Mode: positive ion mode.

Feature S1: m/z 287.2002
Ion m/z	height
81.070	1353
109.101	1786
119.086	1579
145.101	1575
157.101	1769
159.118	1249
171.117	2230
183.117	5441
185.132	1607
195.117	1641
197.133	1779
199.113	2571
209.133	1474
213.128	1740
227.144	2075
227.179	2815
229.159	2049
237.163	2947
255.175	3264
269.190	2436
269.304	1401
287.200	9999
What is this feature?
Ion formula C19H27O2+; adduct and structure open. Estimated probability 1.00. Retention 10.5 min.
Fragment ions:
81.070 C6H9+
109.101 C8H13+ (loss of C11H14O2)
119.086 C9H11+ (loss of C10H16O2)
145.101 C11H13+ (loss of C8H14O2)
157.101 C12H13+ (loss of C7H14O2)
159.118 C12H15+ (loss of C7H12O2)
171.117 C13H15+ (loss of C6H12O2)
183.117 C14H15+ (loss of C5H12O2)
185.132 C14H17+ (loss of C5H10O2)
197.133 C15H17+ (loss of C4H10O2)
199.113 C14H15O+ (loss of C5H12O)
209.133 C16H17+ (loss of C3H10O2)
213.128 C15H17O+ (loss of C4H10O)
227.144 C16H19O+ (loss of C3H8O)
227.179 C17H23+ (loss of C2H4O2)
229.159 C16H21O+ (loss of C3H6O)
237.163 C18H21+ (loss of CH6O2)
255.175 C18H23O+ (loss of CH4O)
269.190 C19H25O+ (loss of H2O)
287.200 C19H27O2+ precursor

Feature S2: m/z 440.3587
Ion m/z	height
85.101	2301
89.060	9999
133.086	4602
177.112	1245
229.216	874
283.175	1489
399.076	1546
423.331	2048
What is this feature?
C22H50NO7+; most likely C22H46O7 as [M+NH4]+. No structure assigned. Estimated probability 0.99. Retention 10.3 min.
Possible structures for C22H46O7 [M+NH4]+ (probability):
CCCCCCCCCCOCCOCCOCCOCCOCCOCCO: 0.45
CC(C)CCCCCCCOCCOCCOCCOCCOCCOCCO: 0.06
other: 0.49
Fragment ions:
85.101 C6H13+
89.060 C4H9O2+
133.086 C6H13O3+
177.112 C8H17O4+
229.216 C14H29O2+
283.175 C12H27O7+ (loss of C10H23N)
423.331 C22H47O7+ (loss of NH3)

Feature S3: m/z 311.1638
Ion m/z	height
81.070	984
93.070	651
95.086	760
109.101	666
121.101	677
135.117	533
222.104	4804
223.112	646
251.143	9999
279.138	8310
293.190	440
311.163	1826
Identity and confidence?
Ion formula C20H23O3+; adduct and structure open. Estimated probability 0.99. Retention 10.6 min.
Fragment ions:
81.070 C6H9+
93.070 C7H9+
95.086 C7H11+
109.101 C8H13+
121.101 C9H13+ (loss of C11H10O3)
135.117 C10H15+ (loss of C10H8O3)
222.104 C16H14O+•
223.112 C16H15O+ (loss of C4H8O2)
251.143 C18H19O+ (loss of C2H4O2)
279.138 C19H19O2+ (loss of CH4O)
311.163 C20H23O3+ precursor

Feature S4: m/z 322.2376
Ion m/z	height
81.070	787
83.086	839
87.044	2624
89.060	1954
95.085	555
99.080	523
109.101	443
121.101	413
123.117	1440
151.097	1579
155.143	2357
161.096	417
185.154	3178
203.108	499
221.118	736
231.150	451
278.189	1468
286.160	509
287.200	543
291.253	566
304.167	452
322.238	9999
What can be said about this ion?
Ion formula C19H32NO3+; adduct and structure open. Estimated probability 0.90. Retention 10.4 min.
Fragment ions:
81.070 C6H9+
83.086 C6H11+
87.044 C4H7O2+
95.085 C7H11+
99.080 C6H11O+
109.101 C8H13+
121.101 C9H13+
123.117 C9H15+ (loss of C10H17NO3)
155.143 C10H19O+ (loss of C9H13NO2)
161.096 C11H13O+ (loss of C8H19NO2)
185.154 C11H21O2+ (loss of C8H11NO)
287.200 C19H27O2+ (loss of H2O + NH3)
322.238 C19H32NO3+ precursor

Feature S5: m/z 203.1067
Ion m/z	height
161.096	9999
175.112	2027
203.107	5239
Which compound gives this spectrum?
Ion formula C13H15O2+; adduct and structure open. Estimated probability 1.00. Retention 10.4 min.
Fragment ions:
161.096 C11H13O+ (loss of C2H2O)
175.112 C12H15O+ (loss of CO)
203.107 C13H15O2+ precursor

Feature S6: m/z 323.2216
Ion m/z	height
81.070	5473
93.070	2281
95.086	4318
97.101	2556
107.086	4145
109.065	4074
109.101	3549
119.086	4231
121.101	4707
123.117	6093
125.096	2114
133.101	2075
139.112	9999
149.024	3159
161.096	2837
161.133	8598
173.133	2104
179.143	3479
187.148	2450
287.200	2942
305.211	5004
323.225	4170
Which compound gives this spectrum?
Ion formula C19H31O4+; adduct and structure open. Estimated probability 1.00. Retention 10.6 min.
Fragment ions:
81.070 C6H9+
93.070 C7H9+
95.086 C7H11+
97.101 C7H13+
107.086 C8H11+
109.065 C7H9O+
109.101 C8H13+
119.086 C9H11+
121.101 C9H13+
123.117 C9H15+
125.096 C8H13O+ (loss of C11H18O3)
133.101 C10H13+ (loss of C9H18O4)
139.112 C9H15O+ (loss of C10H16O3)
149.024 C8H5O3+ (loss of C11H26O)
161.096 C11H13O+ (loss of C8H18O3)
161.133 C12H17+ (loss of C7H14O4)
173.133 C13H17+ (loss of C6H14O4)
179.143 C12H19O+ (loss of C7H12O3)
187.148 C14H19+ (loss of C5H12O4)
287.200 C19H27O2+ (loss of 2 H2O)
305.211 C19H29O3+ (loss of H2O)
323.225 C19H31O4+ precursor

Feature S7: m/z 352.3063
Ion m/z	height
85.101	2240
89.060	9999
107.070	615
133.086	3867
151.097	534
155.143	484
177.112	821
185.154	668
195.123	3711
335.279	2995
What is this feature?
C18H42NO5+; most likely C18H38O5 as [M+NH4]+. No structure assigned. Likely class: Organooxygen compounds. Estimated probability 0.99. Retention 10.3 min.
Possible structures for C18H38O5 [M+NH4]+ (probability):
2-[2-[2-(2-decoxyethoxy)ethoxy]ethoxy]ethanol, CCCCCCCCCCOCCOCCOCCOCCO: 0.37
2-[2-[2-[2-(8-methylnonoxy)ethoxy]ethoxy]ethoxy]ethanol, CC(C)CCCCCCCOCCOCCOCCOCCO: 0.05
other: 0.58
Fragment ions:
85.101 C6H13+
107.070 C4H11O3+
151.097 C6H15O4+
155.143 C10H19O+ (loss of C8H23NO4)
185.154 C11H21O2+ (loss of C7H21NO3)
195.123 C8H19O5+ (loss of C10H23N)
335.279 C18H39O5+ (loss of NH3)

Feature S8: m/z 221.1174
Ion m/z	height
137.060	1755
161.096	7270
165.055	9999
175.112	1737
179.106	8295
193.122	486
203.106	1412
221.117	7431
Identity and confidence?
Ion formula C13H17O3+; adduct and structure open. Estimated probability 1.00. Retention 10.4 min.
Fragment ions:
137.060 C8H9O2+ (loss of C5H8O)
161.096 C11H13O+ (loss of C2H4O2)
165.055 C9H9O3+ (loss of C4H8)
175.112 C12H15O+ (loss of CH2O2)
179.106 C11H15O2+ (loss of C2H2O)
193.122 C12H17O2+ (loss of CO)
203.106 C13H15O2+ (loss of H2O)
221.117 C13H17O3+ precursor

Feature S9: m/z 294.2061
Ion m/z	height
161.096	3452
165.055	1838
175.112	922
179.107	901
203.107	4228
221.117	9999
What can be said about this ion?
Ion formula C17H28NO3+; adduct and structure open. Likely class: Benzene and substituted derivatives. Estimated probability 1.00. Retention 10.4 min.
Fragment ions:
161.096 C11H13O+ (loss of C6H15NO2)
165.055 C9H9O3+ (loss of C8H19N)
175.112 C12H15O+ (loss of C5H13NO2)
179.107 C11H15O2+ (loss of C6H13NO)
221.117 C13H17O3+ (loss of C4H11N)

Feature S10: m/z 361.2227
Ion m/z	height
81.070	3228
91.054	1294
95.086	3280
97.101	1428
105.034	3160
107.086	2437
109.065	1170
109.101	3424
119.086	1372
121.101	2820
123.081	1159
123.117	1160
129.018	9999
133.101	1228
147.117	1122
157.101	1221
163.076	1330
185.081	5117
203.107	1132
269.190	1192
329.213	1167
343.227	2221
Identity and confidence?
C18H33O7+; most likely C18H32O7 as [M+H]+. No structure assigned. Estimated probability 0.91. Retention 10.6 min.
Fragment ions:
81.070 C6H9+
91.054 C7H7+
95.086 C7H11+
97.101 C7H13+
105.034 C7H5O+
107.086 C8H11+
109.065 C7H9O+
109.101 C8H13+
119.086 C9H11+
121.101 C9H13+
123.081 C8H11O+
123.117 C9H15+
129.018 C5H5O4+
133.101 C10H13+
147.117 C11H15+
157.101 C12H13+
163.076 C10H11O2+ (loss of C8H22O5)
185.081 C9H13O4+ (loss of C9H20O3)

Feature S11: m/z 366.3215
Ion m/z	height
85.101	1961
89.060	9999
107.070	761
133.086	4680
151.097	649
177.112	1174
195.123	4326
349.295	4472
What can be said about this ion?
C19H44NO5+; most likely C19H40O5 as [M+NH4]+. No structure assigned. Likely class: Organooxygen compounds. Estimated probability 0.99. Retention 10.7 min.
Possible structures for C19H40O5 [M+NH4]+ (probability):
2-[2-[2-(2-undecoxyethoxy)ethoxy]ethoxy]ethanol, CCCCCCCCCCCOCCOCCOCCOCCO: 0.49
other: 0.51
Fragment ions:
85.101 C6H13+
107.070 C4H11O3+
151.097 C6H15O4+
195.123 C8H19O5+ (loss of C11H25N)
349.295 C19H41O5+ (loss of NH3)

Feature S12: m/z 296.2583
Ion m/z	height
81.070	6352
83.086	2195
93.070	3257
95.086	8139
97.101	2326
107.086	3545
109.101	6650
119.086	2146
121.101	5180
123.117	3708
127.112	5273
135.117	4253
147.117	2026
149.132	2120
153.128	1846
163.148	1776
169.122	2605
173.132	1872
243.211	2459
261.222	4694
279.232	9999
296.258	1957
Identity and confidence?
Ion formula C18H34NO2+; adduct and structure open. Estimated probability 1.00. Retention 10.2 min.
Fragment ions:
81.070 C6H9+
83.086 C6H11+
93.070 C7H9+
95.086 C7H11+
97.101 C7H13+ (loss of C11H21NO2)
107.086 C8H11+ (loss of C10H23NO2)
109.101 C8H13+ (loss of C10H21NO2)
119.086 C9H11+ (loss of C9H23NO2)
121.101 C9H13+ (loss of C9H21NO2)
123.117 C9H15+ (loss of C9H19NO2)
127.112 C8H15O+ (loss of C10H19NO)
135.117 C10H15+ (loss of C8H19NO2)
147.117 C11H15+ (loss of C7H19NO2)
149.132 C11H17+ (loss of C7H17NO2)
153.128 C10H17O+ (loss of C8H17NO)
163.148 C12H19+ (loss of C6H15NO2)
169.122 C10H17O2+ (loss of C8H17N)
243.211 C18H27+ (loss of 2 H2O + NH3)
261.222 C18H29O+ (loss of H2O + NH3)
279.232 C18H31O2+ (loss of NH3)
296.258 C18H34NO2+ precursor

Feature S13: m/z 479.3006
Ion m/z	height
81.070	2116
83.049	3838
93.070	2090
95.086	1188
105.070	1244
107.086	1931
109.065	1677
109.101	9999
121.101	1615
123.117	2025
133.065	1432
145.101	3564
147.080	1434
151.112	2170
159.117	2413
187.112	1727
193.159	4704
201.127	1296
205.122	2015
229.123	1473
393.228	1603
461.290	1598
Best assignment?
Ion formula C27H43O7+; adduct and structure open. Estimated probability 1.00. Retention 10.3 min.
Fragment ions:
81.070 C6H9+
83.049 C5H7O+
93.070 C7H9+
95.086 C7H11+
105.070 C8H9+
107.086 C8H11+
109.065 C7H9O+
109.101 C8H13+
121.101 C9H13+
123.117 C9H15+
133.065 C9H9O+
145.101 C11H13+
147.080 C10H11O+
151.112 C10H15O+
159.117 C12H15+
187.112 C13H15O+
193.159 C13H21O+
201.127 C14H17O+
205.122 C13H17O2+
229.123 C15H17O2+
393.228 C22H33O6+ (loss of C5H10O)
461.290 C27H41O6+ (loss of H2O)

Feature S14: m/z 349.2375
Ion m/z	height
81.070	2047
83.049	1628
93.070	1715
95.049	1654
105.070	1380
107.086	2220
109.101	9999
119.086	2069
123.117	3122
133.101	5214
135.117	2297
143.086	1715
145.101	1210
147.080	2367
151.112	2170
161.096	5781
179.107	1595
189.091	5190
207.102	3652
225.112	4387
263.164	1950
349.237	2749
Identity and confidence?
Ion formula C21H33O4+; adduct and structure open. Estimated probability 1.00. Retention 10.4 min.
Fragment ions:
81.070 C6H9+
83.049 C5H7O+
93.070 C7H9+
95.049 C6H7O+
105.070 C8H9+
107.086 C8H11+
109.101 C8H13+
119.086 C9H11+
123.117 C9H15+
133.101 C10H13+
135.117 C10H15+
143.086 C11H11+
145.101 C11H13+
147.080 C10H11O+
151.112 C10H15O+ (loss of C11H18O3)
161.096 C11H13O+ (loss of C10H20O3)
179.107 C11H15O2+ (loss of C10H18O2)
189.091 C12H13O2+ (loss of C9H20O2)
207.102 C12H15O3+ (loss of C9H18O)
225.112 C12H17O4+ (loss of C9H16)
263.164 C16H23O3+ (loss of C5H10O)
349.237 C21H33O4+ precursor

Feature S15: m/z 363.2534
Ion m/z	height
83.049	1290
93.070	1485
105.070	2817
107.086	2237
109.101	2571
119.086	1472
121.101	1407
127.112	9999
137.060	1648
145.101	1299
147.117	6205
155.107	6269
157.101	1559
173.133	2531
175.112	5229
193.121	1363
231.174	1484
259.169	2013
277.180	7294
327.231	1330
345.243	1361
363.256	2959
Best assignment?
Ion formula C22H35O4+; adduct and structure open. Estimated probability 1.00. Retention 10.2 min.
Fragment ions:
83.049 C5H7O+
93.070 C7H9+
105.070 C8H9+
107.086 C8H11+
109.101 C8H13+
119.086 C9H11+
121.101 C9H13+
127.112 C8H15O+
137.060 C8H9O2+
145.101 C11H13+
147.117 C11H15+
155.107 C9H15O2+
157.101 C12H13+
173.133 C13H17+ (loss of C9H18O4)
175.112 C12H15O+ (loss of C10H20O3)
193.121 C12H17O2+ (loss of C10H18O2)
231.174 C16H23O+ (loss of C6H12O3)
259.169 C17H23O2+ (loss of C5H12O2)
277.180 C17H25O3+ (loss of C5H10O)
327.231 C22H31O2+ (loss of 2 H2O)
345.243 C22H33O3+ (loss of H2O)
363.256 C22H35O4+ precursor

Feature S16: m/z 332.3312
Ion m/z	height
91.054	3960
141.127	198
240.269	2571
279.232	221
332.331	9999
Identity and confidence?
Ion formula C23H42N+; adduct and structure open. Estimated probability 1.00. Retention 10.5 min.
Fragment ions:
91.054 C7H7+
240.269 C16H34N+ (loss of C7H8)
332.331 C23H42N+ precursor

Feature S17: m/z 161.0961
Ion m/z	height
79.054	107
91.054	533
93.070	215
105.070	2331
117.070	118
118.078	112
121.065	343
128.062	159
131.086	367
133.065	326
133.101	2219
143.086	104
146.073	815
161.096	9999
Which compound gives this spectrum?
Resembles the [M+H]+ spectrum of 4-Phenyl-3-buten-2-one (CC(=O)C=Cc1ccccc1, m/z 147.0804); the precursor differs by +CH2. Formula C11H12O, [M+H]+. Most simply one more CH2 (methylated form or homolog), position undetermined. The formula is firmer than the structure. Co-elutes with S14, which gives this ion as a fragment: possibly formed in the source. Retention 10.4 min.
Fragment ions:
79.054 C6H7+ (loss of C5H6O)
91.054 C7H7+ (loss of C4H6O)
93.070 C7H9+ (loss of C4H4O)
105.070 C8H9+ (loss of C3H4O)
117.070 C9H9+ (loss of C2H4O)
121.065 C8H9O+ (loss of C3H4)
131.086 C10H11+ (loss of CH2O)
133.101 C10H13+ (loss of CO)
143.086 C11H11+ (loss of H2O)
146.073 C10H10O+•
161.096 C11H13O+ precursor

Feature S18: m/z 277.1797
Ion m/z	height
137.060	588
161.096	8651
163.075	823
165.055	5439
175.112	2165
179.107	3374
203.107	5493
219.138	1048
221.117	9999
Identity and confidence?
Ion formula C17H25O3+; adduct and structure open. Estimated probability 1.00. Retention 10.4 min.
Fragment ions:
137.060 C8H9O2+ (loss of C9H16O)
161.096 C11H13O+ (loss of C6H12O2)
163.075 C10H11O2+ (loss of C7H14O)
165.055 C9H9O3+ (loss of C8H16)
175.112 C12H15O+ (loss of C5H10O2)
179.107 C11H15O2+ (loss of C6H10O)
203.107 C13H15O2+ (loss of C4H10O)
219.138 C14H19O2+ (loss of C3H6O)
221.117 C13H17O3+ (loss of C4H8)

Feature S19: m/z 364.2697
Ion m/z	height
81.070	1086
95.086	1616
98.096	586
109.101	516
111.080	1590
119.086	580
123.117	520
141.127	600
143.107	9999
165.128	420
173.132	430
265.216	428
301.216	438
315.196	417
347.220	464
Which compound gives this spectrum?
C18H38NO6+; most likely C18H34O6 as [M+NH4]+. No structure assigned. Estimated probability 0.91. Retention 10.5 min.
Fragment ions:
81.070 C6H9+
95.086 C7H11+
109.101 C8H13+
111.080 C7H11O+
119.086 C9H11+
123.117 C9H15+
141.127 C9H17O+
143.107 C8H15O2+
165.128 C11H17O+ (loss of C7H21NO5)
173.132 C13H17+ (loss of C5H21NO6)
265.216 C17H29O2+ (loss of CH9NO4)

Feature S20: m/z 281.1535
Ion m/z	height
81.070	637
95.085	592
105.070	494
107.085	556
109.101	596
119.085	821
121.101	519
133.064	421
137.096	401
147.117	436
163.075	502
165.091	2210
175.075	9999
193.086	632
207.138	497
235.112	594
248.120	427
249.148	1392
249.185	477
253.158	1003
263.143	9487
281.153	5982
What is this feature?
C19H21O2+; most likely C19H20O2 as [M+H]+. No structure assigned. Estimated probability 0.84. Retention 10.3 min.
Fragment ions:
81.070 C6H9+
95.085 C7H11+ (loss of C12H10O2)
105.070 C8H9+ (loss of C11H12O2)
107.085 C8H11+ (loss of C11H10O2)
109.101 C8H13+ (loss of C11H8O2)
119.085 C9H11+ (loss of C10H10O2)
121.101 C9H13+ (loss of C10H8O2)
133.064 C9H9O+ (loss of C10H12O)
137.096 C9H13O+ (loss of C10H8O)
147.117 C11H15+ (loss of C8H6O2)
163.075 C10H11O2+ (loss of C9H10)
165.091 C10H13O2+ (loss of C9H8)
175.075 C11H11O2+ (loss of C8H10)
235.112 C17H15O+ (loss of C2H6O)
253.158 C18H21O+ (loss of CO)
263.143 C19H19O+ (loss of H2O)
281.153 C19H21O2+ precursor

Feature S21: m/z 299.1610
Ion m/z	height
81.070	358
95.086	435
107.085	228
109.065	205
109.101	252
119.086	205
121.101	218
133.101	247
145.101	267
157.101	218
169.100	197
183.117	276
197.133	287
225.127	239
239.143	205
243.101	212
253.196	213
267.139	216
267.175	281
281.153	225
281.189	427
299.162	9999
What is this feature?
Ion formula C17H24NaO3+; adduct and structure open. Another ion of the same compound would help confirm this. Estimated probability 0.96. Retention 10.4 min.
Fragment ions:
81.070 C6H9+
95.086 C7H11+
107.085 C8H11+ (loss of C9H13NaO3)
109.065 C7H9O+ (loss of C10H15NaO2)
109.101 C8H13+ (loss of C9H11NaO3)
119.086 C9H11+ (loss of C8H13NaO3)
121.101 C9H13+ (loss of C8H11NaO3)
133.101 C10H13+ (loss of C7H11NaO3)
145.101 C11H13+ (loss of C6H11NaO3)
157.101 C12H13+ (loss of C5H11NaO3)
169.100 C13H13+ (loss of C4H11NaO3)
183.117 C14H15+ (loss of C3H9NaO3)
197.133 C15H17+ (loss of C2H7NaO3)
225.127 C16H17O+ (loss of CH7NaO2)
239.143 C17H19O+ (loss of H5NaO2)
299.162 C17H24NaO3+ precursor

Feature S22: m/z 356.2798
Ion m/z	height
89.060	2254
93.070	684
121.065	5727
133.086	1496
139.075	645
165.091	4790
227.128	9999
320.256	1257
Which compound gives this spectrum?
Ion formula C20H38NO4+; adduct and structure open. Estimated probability 1.00. Retention 10.4 min.
Fragment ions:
93.070 C7H9+
121.065 C8H9O+
139.075 C8H11O2+
165.091 C10H13O2+ (loss of C10H25NO2)
227.128 C12H19O4+ (loss of C8H19N)

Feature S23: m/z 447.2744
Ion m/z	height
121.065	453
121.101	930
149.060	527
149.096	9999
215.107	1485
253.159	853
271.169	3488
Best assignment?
Ion formula C26H39O6+; adduct and structure open. Estimated probability 0.95. Retention 10.3 min.
Fragment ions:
121.065 C8H9O+
121.101 C9H13+
149.060 C9H9O2+
149.096 C10H13O+
215.107 C14H15O2+
253.159 C18H21O+ (loss of C8H18O5)
271.169 C18H23O2+ (loss of C8H16O4)

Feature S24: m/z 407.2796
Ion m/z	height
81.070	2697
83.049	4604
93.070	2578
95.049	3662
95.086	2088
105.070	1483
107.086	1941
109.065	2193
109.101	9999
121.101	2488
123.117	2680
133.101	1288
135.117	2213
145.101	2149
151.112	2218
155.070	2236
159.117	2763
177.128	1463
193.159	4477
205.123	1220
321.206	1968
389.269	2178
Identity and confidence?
Ion formula C24H39O5+; adduct and structure open. Estimated probability 1.00. Retention 10.2 min.
Fragment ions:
81.070 C6H9+
83.049 C5H7O+
93.070 C7H9+
95.049 C6H7O+
95.086 C7H11+
105.070 C8H9+
107.086 C8H11+
109.065 C7H9O+
109.101 C8H13+
121.101 C9H13+
123.117 C9H15+
133.101 C10H13+
135.117 C10H15+
145.101 C11H13+
151.112 C10H15O+
155.070 C8H11O3+
159.117 C12H15+
177.128 C12H17O+
193.159 C13H21O+
205.123 C13H17O2+
321.206 C19H29O4+ (loss of C5H10O)
389.269 C24H37O4+ (loss of H2O)

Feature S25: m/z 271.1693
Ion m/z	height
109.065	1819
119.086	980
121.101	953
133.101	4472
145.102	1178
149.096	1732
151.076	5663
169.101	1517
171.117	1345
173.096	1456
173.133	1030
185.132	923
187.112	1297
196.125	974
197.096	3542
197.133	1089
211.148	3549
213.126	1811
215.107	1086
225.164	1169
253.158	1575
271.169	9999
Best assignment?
Ion formula C18H23O2+; adduct and structure open. Estimated probability 0.99. Retention 10.6 min.
Fragment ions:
109.065 C7H9O+ (loss of C11H14O)
119.086 C9H11+ (loss of C9H12O2)
121.101 C9H13+ (loss of C9H10O2)
133.101 C10H13+ (loss of C8H10O2)
145.102 C11H13+ (loss of C7H10O2)
149.096 C10H13O+ (loss of C8H10O)
151.076 C9H11O2+ (loss of C9H12)
169.101 C13H13+ (loss of C5H10O2)
171.117 C13H15+ (loss of C5H8O2)
173.096 C12H13O+ (loss of C6H10O)
173.133 C13H17+ (loss of C5H6O2)
185.132 C14H17+ (loss of C4H6O2)
187.112 C13H15O+ (loss of C5H8O)
196.125 C15H16+•
197.096 C14H13O+ (loss of C4H10O)
197.133 C15H17+ (loss of C3H6O2)
211.148 C16H19+ (loss of C2H4O2)
215.107 C14H15O2+ (loss of C4H8)
225.164 C17H21+ (loss of CH2O2)
253.158 C18H21O+ (loss of H2O)
271.169 C18H23O2+ precursor

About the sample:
Source given for the study: environmental samples
Instrument: Q Exactive
Method: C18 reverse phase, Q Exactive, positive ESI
Extract: solid phase extraction (PPL), methanol
Material: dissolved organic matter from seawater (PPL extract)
Project: Lab ETNP 2017 and 2018
Keywords: DOM, marine metabolomes
